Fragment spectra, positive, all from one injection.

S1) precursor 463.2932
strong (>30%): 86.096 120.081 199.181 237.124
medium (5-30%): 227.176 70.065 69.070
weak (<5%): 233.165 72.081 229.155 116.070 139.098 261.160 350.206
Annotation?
Composition C24H39N4O5+; not identified further. Likely class: Polypeptides. It comes off at 4.6 min.
Peak formulas, by exact mass: 69.070 C5H9+ | 70.065 C4H8N+ | 72.081 C4H10N+ | 86.096 C5H12N+ | 120.081 C8H10N+ | 199.181 C11H23N2O+ | 227.176 C12H23N2O2+ | 233.165 C14H21N2O+ | 237.124 C12H17N2O3+

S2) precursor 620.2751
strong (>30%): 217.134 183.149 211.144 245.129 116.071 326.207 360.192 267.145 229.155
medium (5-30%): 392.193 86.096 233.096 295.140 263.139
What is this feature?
C29H42N5O8S+; most likely C29H41N5O8S as [M+H]+. No structure assigned. It comes off at 4.8 min.
Peak formulas, by exact mass: 86.096 C5H12N+ | 116.071 C5H10NO2+ | 183.149 C10H19N2O+ | 211.144 C11H19N2O2+ | 217.134 C13H17N2O+ | 229.155 C11H21N2O3+ | 245.129 C14H17N2O2+ | 263.139 C14H19N2O3+ | 267.145 C12H19N4O3+ | 295.140 C13H19N4O4+ | 326.207 C16H28N3O4+ | 392.193 C18H26N5O5+
Structure candidates for C29H41N5O8S [M+H]+, most likely first: CSCCC(NC(=O)C(N)CCC(=O)O)C(=O)N1CCCC1C(=O)NC(Cc1ccccc1)C(=O)N1CCCC1C(=O)O (in silico): 0.22 | none of these: 0.78

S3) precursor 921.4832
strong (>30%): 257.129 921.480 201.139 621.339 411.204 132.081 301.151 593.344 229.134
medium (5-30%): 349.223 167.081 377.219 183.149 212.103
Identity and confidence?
Not annotated. It comes off at 4.8 min.

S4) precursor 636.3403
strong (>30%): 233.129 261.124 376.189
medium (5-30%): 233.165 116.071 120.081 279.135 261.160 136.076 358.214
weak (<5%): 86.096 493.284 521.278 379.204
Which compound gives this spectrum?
C34H46N5O7+; most likely C34H45N5O7 as [M+H]+. No structure assigned. It comes off at 4.8 min.
Peak formulas, by exact mass: 86.096 C5H12N+ | 116.071 C5H10NO2+ | 120.081 C8H10N+ | 136.076 C8H10NO+ | 233.129 C13H17N2O2+ | 233.165 C14H21N2O+ | 261.124 C14H17N2O3+ | 261.160 C15H21N2O2+ | 279.135 C17H17N3O+•
Structure candidates for C34H45N5O7 [M+H]+, most likely first: CC(C)CC(NC(=O)C(N)Cc1ccccc1)C(=O)N1CCCC1C(=O)NC(Cc1ccc(O)cc1)C(=O)N1CCCC1C(=O)O (in silico): 0.06 | CCC(C)C(NC(=O)C(N)Cc1ccccc1)C(=O)N1CCCC1C(=O)NC(Cc1ccc(O)cc1)C(=O)N1CCCC1C(=O)O (in silico): 0.05 | none of these: 0.89

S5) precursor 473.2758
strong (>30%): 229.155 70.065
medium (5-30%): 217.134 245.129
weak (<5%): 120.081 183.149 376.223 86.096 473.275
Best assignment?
Composition C25H37N4O5+; not identified further. Likely class: Polypeptides. It comes off at 4.8 min.
Peak formulas, by exact mass: 70.065 C4H8N+ | 120.081 C8H10N+ | 217.134 C13H17N2O+ | 229.155 C11H21N2O3+ | 245.129 C14H17N2O2+ | 473.275 C25H37N4O5+ precursor

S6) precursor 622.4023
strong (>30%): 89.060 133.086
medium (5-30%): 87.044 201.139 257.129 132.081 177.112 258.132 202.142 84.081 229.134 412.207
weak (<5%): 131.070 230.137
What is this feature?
C27H60NO14+; most likely C27H56O14 as [M+NH4]+. No structure assigned. Likely class: Organooxygen compounds. It comes off at 4.6 min.
Peak formulas, by exact mass: 87.044 C4H7O2+ | 89.060 C4H9O2+ | 131.070 C6H11O3+ | 177.112 C8H17O4+
Structure candidates for C27H56O14 [M+NH4]+, most likely first: COCCOCCOCCOCCOCCOCCOCCOCCOCCOCCOCCOCCOCCO: 0.30 | CC(O)COCCOCCOCCOCCOCCOCCOCCOCCOCCOCCOCCOCCO (in silico): 0.04 | none of these: 0.66

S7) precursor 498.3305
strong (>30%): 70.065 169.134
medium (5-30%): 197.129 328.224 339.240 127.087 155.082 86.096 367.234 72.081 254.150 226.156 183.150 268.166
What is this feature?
C24H44N5O6+; most likely C24H43N5O6 as [M+H]+. No structure assigned. Likely class: Polypeptides. It comes off at 4.6 min.
Peak formulas, by exact mass: 70.065 C4H8N+ | 72.081 C4H10N+ | 86.096 C5H12N+ | 127.087 C6H11N2O+ | 155.082 C7H11N2O2+ | 169.134 C9H17N2O+ | 183.150 C10H19N2O+ | 197.129 C10H17N2O2+ | 226.156 C11H20N3O2+ | 254.150 C12H20N3O3+ | 268.166 C13H22N3O3+ | 328.224 C16H30N3O4+ (C8H14N2O2 lost) | 339.240 C17H31N4O3+ (C7H13NO3 lost) | 367.234 C18H31N4O4+ (C6H13NO2 lost)

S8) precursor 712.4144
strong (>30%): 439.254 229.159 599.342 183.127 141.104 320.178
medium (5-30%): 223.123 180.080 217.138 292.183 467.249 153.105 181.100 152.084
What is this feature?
No confident match or formula. It comes off at 4.7 min.

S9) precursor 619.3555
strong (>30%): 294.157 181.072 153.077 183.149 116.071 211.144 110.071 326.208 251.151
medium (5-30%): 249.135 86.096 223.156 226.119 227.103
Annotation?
C29H47N8O7+; most likely C29H46N8O7 as [M+H]+. No structure assigned. Likely class: Polypeptides. It comes off at 4.8 min.
Peak formulas, by exact mass: 86.096 C5H12N+ | 110.071 C5H8N3+ | 116.071 C5H10NO2+ | 153.077 C6H9N4O+ | 181.072 C7H9N4O2+ | 183.149 C10H19N2O+ | 211.144 C11H19N2O2+ | 223.156 C11H19N4O+ | 226.119 C10H16N3O3+ | 227.103 C10H15N2O4+ | 249.135 C12H17N4O2+ | 251.151 C12H19N4O2+ | 294.157 C13H20N5O3+

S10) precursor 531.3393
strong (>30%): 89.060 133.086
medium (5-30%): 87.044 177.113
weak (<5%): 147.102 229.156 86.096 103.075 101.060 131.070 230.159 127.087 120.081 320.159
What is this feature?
Composition C24H51O12+; not identified further. Likely class: Organooxygen compounds. It comes off at 4.8 min.
Peak formulas, by exact mass: 87.044 C4H7O2+ | 89.060 C4H9O2+ | 147.102 C7H15O3+ | 177.113 C8H17O4+

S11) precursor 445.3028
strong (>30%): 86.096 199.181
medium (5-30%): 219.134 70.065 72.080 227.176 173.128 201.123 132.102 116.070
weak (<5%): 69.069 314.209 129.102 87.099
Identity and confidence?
C21H41N4O6+; most likely C21H40N4O6 as [M+H]+. No structure assigned. Likely class: Polypeptides. It comes off at 4.6 min.
Peak formulas, by exact mass: 69.069 C5H9+ | 70.065 C4H8N+ | 72.080 C4H10N+ | 86.096 C5H12N+ | 116.070 C5H10NO2+ | 132.102 C6H14NO2+ | 173.128 C8H17N2O2+ | 199.181 C11H23N2O+ | 201.123 C9H17N2O3+ | 219.134 C9H19N2O4+ | 227.176 C12H23N2O2+

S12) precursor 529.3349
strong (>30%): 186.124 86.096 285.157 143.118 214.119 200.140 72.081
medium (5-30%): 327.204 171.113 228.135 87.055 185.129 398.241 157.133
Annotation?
C24H45N6O7+; most likely C24H44N6O7 as [M+H]+. No structure assigned. It comes off at 4.6 min.
Peak formulas, by exact mass: 72.081 C4H10N+ | 86.096 C5H12N+ | 87.055 C3H7N2O+ | 143.118 C7H15N2O+ | 157.133 C8H17N2O+ | 171.113 C8H15N2O2+ | 185.129 C9H17N2O2+ | 186.124 C8H16N3O2+ | 200.140 C9H18N3O2+ | 214.119 C9H16N3O3+ | 228.135 C10H18N3O3+

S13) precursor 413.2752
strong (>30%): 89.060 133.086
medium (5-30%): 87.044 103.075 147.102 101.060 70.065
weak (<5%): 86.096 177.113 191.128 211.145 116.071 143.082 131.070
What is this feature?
C19H41O9+; most likely C19H40O9 as [M+H]+. No structure assigned. Likely class: Organooxygen compounds. It comes off at 4.7 min.
Peak formulas, by exact mass: 87.044 C4H7O2+ | 89.060 C4H9O2+ | 101.060 C5H9O2+ | 103.075 C5H11O2+ | 147.102 C7H15O3+

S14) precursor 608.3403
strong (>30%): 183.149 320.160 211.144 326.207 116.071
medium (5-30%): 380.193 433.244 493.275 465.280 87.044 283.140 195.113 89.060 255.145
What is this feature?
C28H46N7O8+; most likely C28H45N7O8 as [M+H]+. No structure assigned. It comes off at 4.7 min.
Peak formulas, by exact mass: 87.044 C4H7O2+ | 116.071 C5H10NO2+ | 183.149 C10H19N2O+ | 195.113 C10H15N2O2+ | 211.144 C11H19N2O2+ | 283.140 C12H19N4O4+ | 320.160 C16H22N3O4+ | 326.207 C16H28N3O4+ | 380.193 C17H26N5O5+ | 433.244 C22H33N4O5+ (C6H13N3O3 lost) | 493.275 C23H37N6O6+ (C5H9NO2 lost)

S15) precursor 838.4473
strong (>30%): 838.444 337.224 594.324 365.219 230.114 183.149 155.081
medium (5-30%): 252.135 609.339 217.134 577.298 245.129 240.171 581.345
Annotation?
C41H60N9O10+; most likely C41H59N9O10 as [M+H]+. No structure assigned. Likely class: Peptidomimetics. It comes off at 4.6 min.
Peak formulas, by exact mass: 155.081 C7H11N2O2+ | 183.149 C10H19N2O+ | 217.134 C13H17N2O+ | 230.114 C9H16N3O4+ | 240.171 C12H22N3O2+ | 245.129 C14H17N2O2+ | 252.135 C12H18N3O3+ | 838.444 C41H60N9O10+ precursor
Structure candidates for C41H59N9O10 [M+H]+, most likely first: CCC(C)C(NC(=O)C1CCCN1C(=O)CNC(=O)C1CCCN1C(=O)C(Cc1ccccc1)NC(=O)C1CCCN1)C(=O)N1CCCC1C(=O)NC(CC(N)=O)C(=O)O: 0.52 | CC(C)CC(NC(=O)C1CCCN1C(=O)CNC(=O)C1CCCN1C(=O)C(Cc1ccccc1)NC(=O)C1CCCN1)C(=O)N1CCCC1C(=O)NC(CC(N)=O)C(=O)O (in silico): 0.05 | none of these: 0.43

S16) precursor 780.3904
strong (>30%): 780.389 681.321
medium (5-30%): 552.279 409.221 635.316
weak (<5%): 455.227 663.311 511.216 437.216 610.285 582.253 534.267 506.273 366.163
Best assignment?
C37H55N7NaO10+; most likely C37H55N7O10 as [M+Na]+. No structure assigned. Likely class: Carboxylic acids and derivatives. It comes off at 4.8 min.
Peak formulas, by exact mass: 635.316 C31H44N6NaO7+ (C6H11NO3 lost) | 681.321 C32H46N6NaO9+ (C5H9NO lost) | 780.389 C37H55N7NaO10+ precursor
Structure candidates for C37H55N7O10 [M+Na]+, most likely first: CC(NC(=O)C(N)C(C)C)C(=O)N1CCCC1C(=O)NC(Cc1ccccc1)C(=O)N1CCCC1C(=O)NC(CCC(=O)O)C(=O)NC(C(=O)O)C(C)C (in silico): 0.21 | none of these: 0.79

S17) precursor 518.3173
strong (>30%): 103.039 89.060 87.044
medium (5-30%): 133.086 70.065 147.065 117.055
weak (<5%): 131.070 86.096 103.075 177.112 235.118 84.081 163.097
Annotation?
C22H48NO12+; most likely C22H44O12 as [M+NH4]+. No structure assigned. Likely class: Carboxylic acids and derivatives. It comes off at 4.7 min.
Peak formulas, by exact mass: 87.044 C4H7O2+ | 89.060 C4H9O2+ | 103.039 C4H7O3+ | 103.075 C5H11O2+ | 117.055 C5H9O3+ | 131.070 C6H11O3+ | 147.065 C6H11O4+
Structure candidates for C22H44O12 [M+NH4]+, most likely first: CCOC(=O)COCCOCCOCCOCCOCCOCCOCCOCCOCCO (in silico): 0.20 | COC(=O)CCOCCOCCOCCOCCOCCOCCOCCOCCOCCO: 0.03 | none of these: 0.77

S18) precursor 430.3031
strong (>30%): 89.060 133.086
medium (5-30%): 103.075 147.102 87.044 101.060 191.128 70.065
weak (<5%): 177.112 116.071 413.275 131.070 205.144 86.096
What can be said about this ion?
C19H44NO9+; most likely C19H40O9 as [M+NH4]+. No structure assigned. Likely class: Organooxygen compounds. It comes off at 4.7 min.
Peak formulas, by exact mass: 87.044 C4H7O2+ | 89.060 C4H9O2+ | 101.060 C5H9O2+ | 103.075 C5H11O2+ | 147.102 C7H15O3+ | 191.128 C9H19O4+

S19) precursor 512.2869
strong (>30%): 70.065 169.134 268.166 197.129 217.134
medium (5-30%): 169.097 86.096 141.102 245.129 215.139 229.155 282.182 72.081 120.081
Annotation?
C27H38N5O5+; most likely C27H37N5O5 as [M+H]+. No structure assigned. Likely class: Carboxylic acids and derivatives. It comes off at 4.9 min.
Peak formulas, by exact mass: 70.065 C4H8N+ | 72.081 C4H10N+ | 86.096 C5H12N+ | 120.081 C8H10N+ | 141.102 C7H13N2O+ | 169.097 C8H13N2O2+ | 169.134 C9H17N2O+ | 197.129 C10H17N2O2+ | 215.139 C10H19N2O3+ | 217.134 C13H17N2O+ | 229.155 C11H21N2O3+ | 245.129 C14H17N2O2+ | 268.166 C13H22N3O3+ | 282.182 C14H24N3O3+
Structure candidates for C27H37N5O5 [M+H]+, most likely first: CC1NC(=O)C(C(C)C)NC(=O)C2CCCN2C(=O)C(Cc2ccccc2)NC(=O)C2CCCN2C1=O (in silico): 0.15 | none of these: 0.85

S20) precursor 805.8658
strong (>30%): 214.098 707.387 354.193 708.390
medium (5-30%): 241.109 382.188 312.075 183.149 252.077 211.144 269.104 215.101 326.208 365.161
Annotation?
Unassigned. It comes off at 4.7 min.

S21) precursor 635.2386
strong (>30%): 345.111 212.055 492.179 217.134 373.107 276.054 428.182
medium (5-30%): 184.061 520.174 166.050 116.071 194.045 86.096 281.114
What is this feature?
C29H39N4O10S+; most likely C29H38N4O10S as [M+H]+. No structure assigned. It comes off at 4.7 min.
Peak formulas, by exact mass: 86.096 C5H12N+ | 116.071 C5H10NO2+ | 166.050 C8H8NO3+ | 184.061 C8H10NO4+ | 194.045 C9H8NO4+ | 212.055 C9H10NO5+ | 217.134 C13H17N2O+ | 276.054 C10H14NO6S+ | 281.114 C13H17N2O5+ | 373.107 C15H21N2O7S+ | 428.182 C22H26N3O6+

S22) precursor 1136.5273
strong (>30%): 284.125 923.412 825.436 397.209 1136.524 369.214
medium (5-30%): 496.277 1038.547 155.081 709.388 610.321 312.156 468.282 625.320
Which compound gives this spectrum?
Not annotated. It comes off at 4.6 min.

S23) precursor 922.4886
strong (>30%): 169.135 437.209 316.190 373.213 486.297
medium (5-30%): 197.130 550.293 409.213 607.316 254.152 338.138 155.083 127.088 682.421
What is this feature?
Unknown. It comes off at 4.7 min.

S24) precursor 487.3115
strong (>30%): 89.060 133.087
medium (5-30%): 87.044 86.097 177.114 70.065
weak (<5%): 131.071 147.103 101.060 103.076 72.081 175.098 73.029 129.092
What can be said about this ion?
Composition C22H47O11+; not identified further. Likely class: Organooxygen compounds. It comes off at 4.6 min.
Peak formulas, by exact mass: 87.044 C4H7O2+ | 89.060 C4H9O2+

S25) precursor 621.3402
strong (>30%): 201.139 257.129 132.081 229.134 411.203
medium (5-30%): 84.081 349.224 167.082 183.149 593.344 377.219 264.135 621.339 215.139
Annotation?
C33H45N6O6+; most likely C33H44N6O6 as [M+H]+. No structure assigned. Likely class: Carboxylic acids and derivatives. It comes off at 4.7 min.
Peak formulas, by exact mass: 84.081 C5H10N+ | 132.081 C9H10N+ | 167.082 C8H11N2O2+ | 183.149 C10H19N2O+ | 201.139 C13H17N2+ | 215.139 C10H19N2O3+ | 229.134 C14H17N2O+ | 257.129 C15H17N2O2+ | 264.135 C13H18N3O3+ | 349.224 C18H29N4O3+ | 377.219 C19H29N4O4+ | 411.203 C22H27N4O4+ | 593.344 C32H45N6O5+ (CO lost) | 621.339 C33H45N6O6+ precursor

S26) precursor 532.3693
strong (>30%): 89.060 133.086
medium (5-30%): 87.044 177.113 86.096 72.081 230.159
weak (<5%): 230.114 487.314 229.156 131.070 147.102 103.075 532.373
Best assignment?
C24H54NO11+; most likely C24H50O11 as [M+NH4]+. No structure assigned. Likely class: Organooxygen compounds. It comes off at 4.6 min.
Peak formulas, by exact mass: 87.044 C4H7O2+ | 89.060 C4H9O2+ | 103.075 C5H11O2+ | 131.070 C6H11O3+ | 147.102 C7H15O3+ | 177.113 C8H17O4+ | 532.373 C24H54NO11+ precursor
Structure candidates for C24H50O11 [M+NH4]+, most likely first: CC(CO)OCC(C)OCC(C)OCC(C)OCCOCCOCCOCCOCCOCCO (in silico): 0.08 | CCCCOCCOCCOCCOCCOCCOCCOCCOCCOCCOCCO: 0.08 | CCC(C)OCCOCCOCCOCCOCCOCCOCCOCCOCCOCCO: 0.04 | none of these: 0.80

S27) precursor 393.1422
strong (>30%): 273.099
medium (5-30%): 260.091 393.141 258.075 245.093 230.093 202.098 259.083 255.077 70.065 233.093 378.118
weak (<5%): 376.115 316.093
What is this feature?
C17H21N4O7+; most likely C17H20N4O7 as [M+H]+. No structure assigned. Likely class: Pteridines and derivatives. It comes off at 4.6 min.
Peak formulas, by exact mass: 70.065 C4H8N+ | 202.098 C11H12N3O+ (C6H9NO6 lost) | 230.093 C12H12N3O2+ (C5H9NO5 lost) | 233.093 C12H13N2O3+ (C5H8N2O4 lost) | 245.093 C13H13N2O3+ (C4H8N2O4 lost) | 255.077 C14H11N2O3+ (C3H10N2O4 lost) | 258.075 C14H12NO4+ (C3H9N3O3 lost) | 259.083 C12H11N4O3+ (C5H10O4 lost) | 260.091 C14H14NO4+ (C3H7N3O3 lost) | 273.099 C13H13N4O3+ (C4H8O4 lost) | 376.115 C17H18N3O7+ (NH3 lost) | 393.141 C17H21N4O7+ precursor
Structure candidates for C17H20N4O7 [M+H]+, most likely first: Cc1cc2nc3c(=O)[nH]c(=O)nc-3n(CC(O)C(O)C(O)CO)c2cc1CO: 0.18 | COc1cc2c(cc1C)nc1c(=O)[nH]c(=O)nc-1n2CC(O)C(O)C(O)CO: 0.14 | Cc1cc2n(CC(O)C(O)C(O)CO)c3[nH]c(=O)[nH]c(=O)c3nc-2c(=O)c1C: 0.08 | Cc1cc2c(cc1C)N(CC(O)C(O)C(O)CO)C1=NC(=O)[NH+]([O-])C(=O)C1=N2: 0.05 | none of these: 0.55

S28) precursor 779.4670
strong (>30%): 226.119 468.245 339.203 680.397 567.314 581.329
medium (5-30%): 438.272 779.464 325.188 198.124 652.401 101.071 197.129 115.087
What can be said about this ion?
C37H63N8O10+; most likely C37H62N8O10 as [M+H]+. No structure assigned. Likely class: Carboxylic acids and derivatives. It comes off at 4.6 min.
Peak formulas, by exact mass: 101.071 C4H9N2O+ | 115.087 C5H11N2O+ | 197.129 C10H17N2O2+ | 198.124 C9H16N3O2+ | 226.119 C10H16N3O3+ | 468.245 C21H34N5O7+ | 567.314 C26H43N6O8+ | 581.329 C27H45N6O8+ (C10H18N2O2 lost) | 652.401 C31H54N7O8+ (C6H9NO2 lost) | 680.397 C32H54N7O9+ (C5H9NO lost) | 779.464 C37H63N8O10+ precursor

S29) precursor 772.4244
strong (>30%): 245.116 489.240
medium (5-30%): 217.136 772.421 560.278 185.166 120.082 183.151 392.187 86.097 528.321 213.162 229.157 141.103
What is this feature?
C38H58N7O10+; most likely C38H57N7O10 as [M+H]+. No structure assigned. It comes off at 4.7 min.
Peak formulas, by exact mass: 86.097 C5H12N+ | 120.082 C8H10N+ | 141.103 C7H13N2O+ | 245.116 C11H13N6O+ | 489.240 C29H33N2O5+ | 528.321 C33H42N3O3+ | 772.421 C38H58N7O10+ precursor

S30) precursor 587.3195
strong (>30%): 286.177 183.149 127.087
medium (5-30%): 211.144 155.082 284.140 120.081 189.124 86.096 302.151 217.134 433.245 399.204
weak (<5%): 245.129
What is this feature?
C29H43N6O7+; most likely C29H42N6O7 as [M+H]+. No structure assigned. Likely class: Polypeptides. It comes off at 4.7 min.
Peak formulas, by exact mass: 86.096 C5H12N+ | 120.081 C8H10N+ | 127.087 C6H11N2O+ | 155.082 C7H11N2O2+ | 183.149 C10H19N2O+ | 189.124 C8H17N2O3+ | 211.144 C11H19N2O2+ | 217.134 C13H17N2O+ | 284.140 C16H18N3O2+ | 286.177 C13H24N3O4+ | 302.151 C16H20N3O3+ | 399.204 C21H27N4O4+ (C8H16N2O3 lost) | 433.245 C22H33N4O5+ (C7H10N2O2 lost)
Structure candidates for C29H42N6O7 [M+H]+, most likely first: CC(C)CC(NC(=O)C1CCCN1C(=O)C(Cc1ccccc1)NC(=O)C1CCCN1C(=O)CN)C(=O)NCC(=O)O (in silico): 0.13 | CCC(C)C(NC(=O)C1CCCN1C(=O)C(Cc1ccccc1)NC(=O)C1CCCN1C(=O)CN)C(=O)NCC(=O)O (in silico): 0.06 | none of these: 0.81

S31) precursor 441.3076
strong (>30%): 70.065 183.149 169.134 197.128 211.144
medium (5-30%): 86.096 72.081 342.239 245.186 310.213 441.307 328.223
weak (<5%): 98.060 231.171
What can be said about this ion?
C22H41N4O5+; most likely C22H40N4O5 as [M+H]+. No structure assigned. It comes off at 4.8 min.
Peak formulas, by exact mass: 70.065 C4H8N+ | 72.081 C4H10N+ | 86.096 C5H12N+ | 98.060 C5H8NO+ | 169.134 C9H17N2O+ | 183.149 C10H19N2O+ | 197.128 C10H17N2O2+ | 211.144 C11H19N2O2+ | 245.186 C12H25N2O3+ (C10H16N2O2 lost) | 310.213 C16H28N3O3+ (C6H13NO2 lost) | 328.223 C16H30N3O4+ (C6H11NO lost) | 342.239 C17H32N3O4+ (C5H9NO lost) | 441.307 C22H41N4O5+ precursor

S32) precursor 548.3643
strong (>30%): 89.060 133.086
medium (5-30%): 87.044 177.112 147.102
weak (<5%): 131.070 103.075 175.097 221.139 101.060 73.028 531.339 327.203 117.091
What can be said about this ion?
C24H54NO12+; most likely C24H50O12 as [M+NH4]+. No structure assigned. Likely class: Organooxygen compounds. It comes off at 4.7 min.
Peak formulas, by exact mass: 87.044 C4H7O2+ | 89.060 C4H9O2+ | 131.070 C6H11O3+ | 147.102 C7H15O3+ | 177.112 C8H17O4+
Structure candidates for C24H50O12 [M+NH4]+, most likely first: CCOCCOCCOCCOCCOCCOCCOCCOCCOCCOCCOCCO (in silico): 0.13 | none of these: 0.87

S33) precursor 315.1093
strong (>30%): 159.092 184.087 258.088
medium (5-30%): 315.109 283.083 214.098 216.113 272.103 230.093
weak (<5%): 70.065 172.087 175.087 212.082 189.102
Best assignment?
C15H15N4O4+; most likely C15H14N4O4 as [M+H]+. No structure assigned. Likely class: Pteridines and derivatives. It comes off at 4.7 min.
Peak formulas, by exact mass: 70.065 C4H8N+ | 159.092 C10H11N2+ (C5H4N2O4 lost) | 184.087 C11H10N3+ (C4H5NO4 lost) | 214.098 C12H12N3O+ (C3H3NO3 lost) | 216.113 C12H14N3O+ (C3HNO3 lost) | 230.093 C12H12N3O2+ (C3H3NO2 lost) | 258.088 C13H12N3O3+ (C2H3NO lost) | 272.103 C14H14N3O3+ (HNCO lost) | 283.083 C14H11N4O3+ (CH4O lost) | 315.109 C15H15N4O4+ precursor

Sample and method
Organism: Escherichia coli
Acquired on: Orbitrap ID-X
Preparation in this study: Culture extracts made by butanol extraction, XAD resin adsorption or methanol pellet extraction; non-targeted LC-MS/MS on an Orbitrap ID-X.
Method: Orbitrap ID-X LC-MS/MS
Extract: XAD resin
Title: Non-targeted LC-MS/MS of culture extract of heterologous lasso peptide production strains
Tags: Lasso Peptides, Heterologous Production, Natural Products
